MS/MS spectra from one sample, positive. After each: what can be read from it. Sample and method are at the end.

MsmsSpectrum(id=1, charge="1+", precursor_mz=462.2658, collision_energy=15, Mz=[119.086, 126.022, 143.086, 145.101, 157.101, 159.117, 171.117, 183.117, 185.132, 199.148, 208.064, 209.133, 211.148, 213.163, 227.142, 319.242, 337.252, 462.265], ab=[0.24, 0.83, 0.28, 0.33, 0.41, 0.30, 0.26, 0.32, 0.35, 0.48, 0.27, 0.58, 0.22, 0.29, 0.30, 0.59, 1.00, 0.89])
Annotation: Level 3: related to the [M+H-2H2O]+ ion of Taurodeoxycholic acid, CC(CCC(=O)NCCS(=O)(=O)O)C1CCC2C3CCC4CC(O)CCC4(C)C3CC(O)C12C, with -H2 (-2.0157 Da). That gives C26H40NO4S+. The link is tentative. tR 268 s.
Peak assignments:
119.086 C9H11+
126.022 C2H8NO3S+
143.086 C11H11+
145.101 C11H13+
157.101 C12H13+
159.117 C12H15+
171.117 C13H15+
183.117 C14H15+
185.132 C14H17+
199.148 C15H19+
208.064 C7H14NO4S+
209.133 C16H17+
211.148 C16H19+
213.163 C16H21+
227.142 C16H19O+
319.242 C24H31+
337.252 C24H33O+
462.265 C26H40NO4S+ precursor

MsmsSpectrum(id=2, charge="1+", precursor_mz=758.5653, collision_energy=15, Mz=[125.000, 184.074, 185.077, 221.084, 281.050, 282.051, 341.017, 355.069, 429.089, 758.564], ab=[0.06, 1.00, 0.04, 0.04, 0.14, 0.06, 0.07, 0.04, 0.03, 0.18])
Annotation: Level 3: PC 34:2 | C42H80NO8P | [M+H]+. Only the total of carbons and double bonds is known. tR 170 s.
Peak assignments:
125.000 C2H6O4P+
184.074 C5H15NO4P+
758.564 C42H81NO8P+ precursor

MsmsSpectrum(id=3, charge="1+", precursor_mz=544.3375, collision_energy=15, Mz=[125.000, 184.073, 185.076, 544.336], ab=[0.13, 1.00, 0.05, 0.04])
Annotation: Ion C28H51NO7P+, likely [M+H]+ of C28H50NO7P; structure open. Class: Glycerophospholipids. tR 173 s.
Peak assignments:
125.000 C2H6O4P+
184.073 C5H15NO4P+
544.336 C28H51NO7P+ precursor

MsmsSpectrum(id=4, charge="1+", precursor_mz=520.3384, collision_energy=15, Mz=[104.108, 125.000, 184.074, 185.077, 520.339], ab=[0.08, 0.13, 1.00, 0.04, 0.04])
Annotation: lysophosphatidylcholine; LPC 18:2; C26H50NO7P; [M+H]+. The chain is known only by its carbons and double bonds. tR 207 s.
Peak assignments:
104.108 C5H14NO+
125.000 C2H6O4P+
184.074 C5H15NO4P+
520.339 C26H51NO7P+ precursor

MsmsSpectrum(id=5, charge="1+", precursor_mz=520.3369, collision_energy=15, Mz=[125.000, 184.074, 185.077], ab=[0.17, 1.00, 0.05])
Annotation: Lipid: LPC 18:2 (C26H50NO7P, [M+H]+). Double-bond position and branching are not determined. tR 174 s.
Peak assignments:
125.000 C2H6O4P+
184.074 C5H15NO4P+

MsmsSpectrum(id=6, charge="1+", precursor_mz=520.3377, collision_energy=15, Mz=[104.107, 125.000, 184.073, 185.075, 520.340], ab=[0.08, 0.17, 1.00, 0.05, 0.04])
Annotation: Lipid: LPC 18:2 (C26H50NO7P, [M+H]+). tR 223 s.
Peak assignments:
104.107 C5H14NO+
125.000 C2H6O4P+
184.073 C5H15NO4P+
520.340 C26H51NO7P+ precursor

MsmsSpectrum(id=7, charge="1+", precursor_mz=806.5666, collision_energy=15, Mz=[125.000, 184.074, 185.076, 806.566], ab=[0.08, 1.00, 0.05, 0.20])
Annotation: Ion C46H81NO8P+, likely [M+H]+ of C46H80NO8P; structure open. Class: Glycerophospholipids. tR 148 s.
Peak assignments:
125.000 C2H6O4P+
184.074 C5H15NO4P+
806.566 C46H81NO8P+ precursor

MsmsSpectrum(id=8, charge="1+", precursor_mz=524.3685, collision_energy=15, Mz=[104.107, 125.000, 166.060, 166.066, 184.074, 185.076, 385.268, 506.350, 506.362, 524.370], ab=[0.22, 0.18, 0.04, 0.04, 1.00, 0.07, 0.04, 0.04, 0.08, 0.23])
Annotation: Level 3: LPC 18:0 | C26H54NO7P | [M+H]+. tR 232 s.
Peak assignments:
104.107 C5H14NO+
125.000 C2H6O4P+
184.074 C5H15NO4P+
506.362 C26H53NO6P+
524.370 C26H55NO7P+ precursor

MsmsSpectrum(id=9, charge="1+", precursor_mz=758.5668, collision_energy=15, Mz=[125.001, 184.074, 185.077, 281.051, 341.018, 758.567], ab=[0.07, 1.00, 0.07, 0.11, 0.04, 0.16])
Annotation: Level 3: PC 34:2 | C42H80NO8P | [M+H]+. tR 153 s.
Peak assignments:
125.001 C2H6O4P+
184.074 C5H15NO4P+
758.567 C42H81NO8P+ precursor

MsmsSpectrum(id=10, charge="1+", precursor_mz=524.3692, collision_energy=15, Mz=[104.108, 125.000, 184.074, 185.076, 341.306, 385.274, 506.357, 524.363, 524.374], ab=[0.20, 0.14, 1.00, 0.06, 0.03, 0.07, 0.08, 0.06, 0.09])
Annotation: lysophosphatidylcholine; LPC 18:0; C26H54NO7P; [M+H]+. tR 216 s.
Peak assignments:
104.108 C5H14NO+
125.000 C2H6O4P+
184.074 C5H15NO4P+
524.374 C26H55NO7P+ precursor

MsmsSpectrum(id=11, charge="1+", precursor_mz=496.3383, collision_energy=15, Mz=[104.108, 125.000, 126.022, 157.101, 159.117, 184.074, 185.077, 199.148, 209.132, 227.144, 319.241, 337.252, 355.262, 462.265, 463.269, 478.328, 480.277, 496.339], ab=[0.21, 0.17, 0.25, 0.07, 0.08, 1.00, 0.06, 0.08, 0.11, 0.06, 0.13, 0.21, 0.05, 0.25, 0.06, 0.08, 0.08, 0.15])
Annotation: Lipid: LPC 16:0 (C24H50NO7P, [M+H]+). tR 215 s.
Peak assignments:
104.108 C5H14NO+
125.000 C2H6O4P+
157.101 C12H13+
159.117 C12H15+
184.074 C5H15NO4P+
199.148 C15H19+
209.132 C16H17+
227.144 C16H19O+
355.262 C17H40O5P+
478.328 C24H49NO6P+
496.339 C24H51NO7P+ precursor

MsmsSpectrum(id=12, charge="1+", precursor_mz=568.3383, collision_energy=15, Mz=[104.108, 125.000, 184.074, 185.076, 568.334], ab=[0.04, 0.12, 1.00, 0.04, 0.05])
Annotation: Level 3: LPC 22:6 | C30H50NO7P | [M+H]+. tR 202 s.
Peak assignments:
125.000 C2H6O4P+
184.074 C5H15NO4P+
568.334 C30H51NO7P+ precursor

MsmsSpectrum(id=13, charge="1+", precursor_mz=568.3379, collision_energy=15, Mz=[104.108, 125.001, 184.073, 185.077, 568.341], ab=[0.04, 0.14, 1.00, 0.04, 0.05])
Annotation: lysophosphatidylcholine; LPC 22:6; C30H50NO7P; [M+H]+. tR 220 s.
Peak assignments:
125.001 C2H6O4P+
184.073 C5H15NO4P+
568.341 C30H51NO7P+ precursor

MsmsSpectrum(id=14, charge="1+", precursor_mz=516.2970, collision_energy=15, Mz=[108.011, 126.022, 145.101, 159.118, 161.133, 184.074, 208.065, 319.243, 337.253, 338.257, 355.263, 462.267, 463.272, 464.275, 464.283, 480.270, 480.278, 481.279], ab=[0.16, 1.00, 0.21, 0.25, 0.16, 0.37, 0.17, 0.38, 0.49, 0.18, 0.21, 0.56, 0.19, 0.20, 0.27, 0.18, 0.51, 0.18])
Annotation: C26H45NO7S, [M+H]+: Taurocholic acid or an isomer (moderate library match). CC(CCC(=O)NCCS(=O)(=O)O)C1CCC2C3C(O)CC4CC(O)CCC4(C)C3CC(O)C12C Alternative with the same formula: taurohyocholic acid (CC(CCC(=O)NCCS(=O)(=O)O)C1CCC2C3C(O)C(O)C4CC(O)CCC4(C)C3CCC12C). Class: Lipids and lipid-like molecules > Steroids and steroid derivatives. tR 138 s.
Peak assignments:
126.022 C2H8NO3S+
145.101 C11H13+
161.133 C12H17+
319.243 C24H31+
337.253 C24H33O+
355.263 C24H35O2+
462.267 C26H40NO4S+
480.278 C26H42NO5S+

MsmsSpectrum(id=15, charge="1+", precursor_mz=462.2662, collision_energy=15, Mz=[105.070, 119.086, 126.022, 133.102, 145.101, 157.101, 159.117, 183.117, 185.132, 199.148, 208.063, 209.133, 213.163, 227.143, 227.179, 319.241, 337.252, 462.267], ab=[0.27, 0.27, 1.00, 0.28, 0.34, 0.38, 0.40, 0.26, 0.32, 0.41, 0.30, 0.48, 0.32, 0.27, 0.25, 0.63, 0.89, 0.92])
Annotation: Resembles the [M+H-2H2O]+ spectrum of Taurodeoxycholic acid (CC(CCC(=O)NCCS(=O)(=O)O)C1CCC2C3CCC4CC(O)CCC4(C)C3CC(O)C12C, m/z 464.2829); the precursor differs by -H2. That gives C26H40NO4S+. The link is tentative. tR 184 s.
Peak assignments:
105.070 C8H9+
119.086 C9H11+
126.022 C2H8NO3S+
133.102 C10H13+
145.101 C11H13+
157.101 C12H13+
159.117 C12H15+
183.117 C14H15+
185.132 C14H17+
199.148 C15H19+
208.063 C7H14NO4S+
209.133 C16H17+
213.163 C16H21+
227.143 C16H19O+
227.179 C17H23+
319.241 C24H31+
337.252 C24H33O+
462.267 C26H40NO4S+ precursor

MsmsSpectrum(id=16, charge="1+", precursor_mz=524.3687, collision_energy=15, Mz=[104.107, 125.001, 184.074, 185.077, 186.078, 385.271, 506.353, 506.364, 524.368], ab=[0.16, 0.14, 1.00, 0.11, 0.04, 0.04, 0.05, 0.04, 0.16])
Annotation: Level 3: LPC 18:0 | C26H54NO7P | [M+H]+. tR 182 s.
Peak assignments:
104.107 C5H14NO+
125.001 C2H6O4P+
184.074 C5H15NO4P+
385.271 C18H42O6P+
524.368 C26H55NO7P+ precursor

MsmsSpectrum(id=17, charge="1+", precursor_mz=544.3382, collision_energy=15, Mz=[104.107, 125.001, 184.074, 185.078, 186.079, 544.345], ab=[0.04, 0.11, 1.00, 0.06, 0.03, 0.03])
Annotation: Lipid LPC 20:4 (C28H50NO7P, [M+H]+); chains and positions are not fixed. tR 208 s.
Peak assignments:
184.074 C5H15NO4P+
544.345 C28H51NO7P+ precursor

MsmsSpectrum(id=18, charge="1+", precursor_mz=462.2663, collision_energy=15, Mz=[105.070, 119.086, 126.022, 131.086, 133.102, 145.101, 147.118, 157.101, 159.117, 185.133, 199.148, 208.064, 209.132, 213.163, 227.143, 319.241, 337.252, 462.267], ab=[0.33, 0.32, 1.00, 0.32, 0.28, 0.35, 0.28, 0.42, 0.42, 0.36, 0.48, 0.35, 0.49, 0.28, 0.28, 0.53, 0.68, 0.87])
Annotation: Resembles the [M+H-2H2O]+ spectrum of Taurodeoxycholic acid (CC(CCC(=O)NCCS(=O)(=O)O)C1CCC2C3CCC4CC(O)CCC4(C)C3CC(O)C12C, m/z 464.2829); the precursor differs by -H2. Ion formula C26H40NO4S+. The link is tentative. tR 152 s.
Peak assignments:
105.070 C8H9+
119.086 C9H11+
126.022 C2H8NO3S+
131.086 C10H11+
133.102 C10H13+
145.101 C11H13+
147.118 C11H15+
157.101 C12H13+
159.117 C12H15+
185.133 C14H17+
199.148 C15H19+
208.064 C7H14NO4S+
209.132 C16H17+
213.163 C16H21+
227.143 C16H19O+
319.241 C24H31+
337.252 C24H33O+
462.267 C26H40NO4S+ precursor

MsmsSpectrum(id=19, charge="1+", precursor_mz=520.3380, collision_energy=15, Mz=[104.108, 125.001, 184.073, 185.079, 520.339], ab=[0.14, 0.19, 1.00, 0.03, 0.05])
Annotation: lysophosphatidylcholine; LPC 18:2; C26H50NO7P; [M+H]+. tR 241 s.
Peak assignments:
104.108 C5H14NO+
125.001 C2H6O4P+
184.073 C5H15NO4P+
520.339 C26H51NO7P+ precursor

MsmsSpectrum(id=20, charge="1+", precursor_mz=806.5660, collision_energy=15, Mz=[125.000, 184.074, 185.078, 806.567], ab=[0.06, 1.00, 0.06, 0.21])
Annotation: Ion C46H81NO8P+, likely [M+H]+ of C46H80NO8P; structure open. Class: Glycerophospholipids. tR 164 s.
Peak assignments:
125.000 C2H6O4P+
184.074 C5H15NO4P+
806.567 C46H81NO8P+ precursor

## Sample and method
Acquired on: Waters SYNAPT G2-S
